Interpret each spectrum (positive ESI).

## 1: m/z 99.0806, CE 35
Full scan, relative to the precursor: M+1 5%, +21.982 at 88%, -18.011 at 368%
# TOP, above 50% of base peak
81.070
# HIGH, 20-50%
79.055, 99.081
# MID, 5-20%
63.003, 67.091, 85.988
The ion is C6H11O+. Estimated probability 1.00. tR 275 s.
Peak assignments: m/z 99.081 C6H11O+ (precursor); m/z 81.070 C6H9+ (H2O lost)
Structure candidates for C6H10O [M+H]+, most likely first: Cyclohexanone, O=C1CCCCC1: 0.33; 3-methyl-2-oxabicyclo[2.1.1]hexane, CC1OC2CC1C2: 0.04; 1-methyl-2-methylidenecyclobutan-1-ol, C=C1CCC1(C)O: 0.03; not listed: 0.60

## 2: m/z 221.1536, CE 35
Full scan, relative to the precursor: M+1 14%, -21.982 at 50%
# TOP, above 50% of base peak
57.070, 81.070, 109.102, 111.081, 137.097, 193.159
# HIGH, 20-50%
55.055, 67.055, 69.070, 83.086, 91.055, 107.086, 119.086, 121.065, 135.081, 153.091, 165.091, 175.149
The ion is C14H21O2+. Estimated probability 1.00. tR 272 s.
Peak assignments: m/z 193.159 C13H21O+ (CO lost); m/z 175.149 C13H19+ (CH2O2 lost); m/z 165.091 C10H13O2+ (C4H8 lost); m/z 153.091 C9H13O2+ (C5H8 lost); m/z 137.097 C9H13O+ (C5H8O lost); m/z 135.081 C9H11O+ (C5H10O lost); m/z 121.065 C8H9O+; m/z 119.086 C9H11+; m/z 111.081 C7H11O+; m/z 109.102 C8H13+; m/z 107.086 C8H11+; m/z 91.055 C7H7+; m/z 83.086 C6H11+; m/z 81.070 C6H9+; m/z 69.070 C5H9+; m/z 67.055 C5H7+; m/z 57.070 C4H9+; m/z 55.055 C4H7+

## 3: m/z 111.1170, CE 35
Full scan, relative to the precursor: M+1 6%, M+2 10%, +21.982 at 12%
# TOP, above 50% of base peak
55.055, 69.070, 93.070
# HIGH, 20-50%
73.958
The ion is C8H15+. Estimated probability 1.00. tR 273 s.
Peak assignments: m/z 69.070 C5H9+ (C3H6 lost); m/z 55.055 C4H7+ (C4H8 lost)

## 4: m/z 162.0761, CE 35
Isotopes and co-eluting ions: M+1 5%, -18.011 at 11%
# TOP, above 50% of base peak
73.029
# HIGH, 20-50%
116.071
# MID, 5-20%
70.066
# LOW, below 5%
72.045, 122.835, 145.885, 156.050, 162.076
The ion is C6H12NO4+. Estimated probability 0.99. tR 274 s.
Peak assignments: m/z 162.076 C6H12NO4+ (precursor); m/z 116.071 C5H10NO2+ (CH2O2 lost); m/z 73.029 C3H5O2+ (C3H7NO2 lost); m/z 70.066 C4H8N+ (C2H4O4 lost)

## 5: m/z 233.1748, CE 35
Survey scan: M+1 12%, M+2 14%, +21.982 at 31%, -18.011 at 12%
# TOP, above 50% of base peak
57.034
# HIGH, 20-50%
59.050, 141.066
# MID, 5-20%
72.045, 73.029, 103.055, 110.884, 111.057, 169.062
The ion is C12H25O4+. Estimated probability 0.92. tR 273 s.
Peak assignments: m/z 103.055 C8H7+; m/z 73.029 C3H5O2+; m/z 59.050 C3H7O+; m/z 57.034 C3H5O+

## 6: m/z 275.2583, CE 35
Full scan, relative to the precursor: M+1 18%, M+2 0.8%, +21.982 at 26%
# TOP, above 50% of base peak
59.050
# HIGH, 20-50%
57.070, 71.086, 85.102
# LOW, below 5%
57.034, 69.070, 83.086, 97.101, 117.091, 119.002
Ion C16H35O3+, likely [M+H]+ of C16H34O3; structure open. Estimated probability 0.99. tR 276 s.
Peak assignments: m/z 85.102 C6H13+; m/z 71.086 C5H11+; m/z 59.050 C3H7O+; m/z 57.070 C4H9+
Structure candidates for C16H34O3 [M+H]+, most likely first: 1-(1-decoxypropan-2-yloxy)propan-2-ol, CCCCCCCCCCOCC(C)OCC(C)O: 0.11; CC(C)CCCC(C)CCOCC(C)OCC(C)O (in silico): 0.08; not listed: 0.81

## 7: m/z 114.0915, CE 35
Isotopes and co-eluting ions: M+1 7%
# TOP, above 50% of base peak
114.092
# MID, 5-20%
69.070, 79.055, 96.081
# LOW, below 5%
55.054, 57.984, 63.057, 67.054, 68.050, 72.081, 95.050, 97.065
The ion is C6H12NO+. Estimated probability 1.00. tR 276 s.
Peak assignments: m/z 114.092 C6H12NO+ (precursor); m/z 97.065 C6H9O+ (NH3 lost); m/z 96.081 C6H10N+ (H2O lost); m/z 79.055 C6H7+ (H2O + NH3 lost); m/z 72.081 C4H10N+ (C2H2O lost); m/z 69.070 C5H9+ (CH3NO lost); m/z 68.050 C4H6N+ (C2H6O lost); m/z 67.054 C5H7+ (CH5NO lost); m/z 55.054 C4H7+ (C2H5NO lost)

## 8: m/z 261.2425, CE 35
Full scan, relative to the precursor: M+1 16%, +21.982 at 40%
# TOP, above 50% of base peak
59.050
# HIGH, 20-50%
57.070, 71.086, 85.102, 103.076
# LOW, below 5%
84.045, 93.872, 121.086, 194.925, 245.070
Ion C15H33O3+, likely [M+H]+ of C15H32O3; structure open. Estimated probability 0.97. tR 276 s.
Peak assignments: m/z 103.076 C5H11O2+; m/z 85.102 C6H13+; m/z 71.086 C5H11+; m/z 59.050 C3H7O+; m/z 57.070 C4H9+
Structure candidates for C15H32O3 [M+H]+, most likely first: 1-[2-(2-methoxyethoxy)ethoxy]decane, CCCCCCCCCCOCCOCCOC: 0.45; not listed: 0.55

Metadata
Sample origin: Vibrio cholerae
Instrument: Thermo Fusion Orbitrap
Material: bacterial cells
Strain: N16961 background
Method: rp pos
Run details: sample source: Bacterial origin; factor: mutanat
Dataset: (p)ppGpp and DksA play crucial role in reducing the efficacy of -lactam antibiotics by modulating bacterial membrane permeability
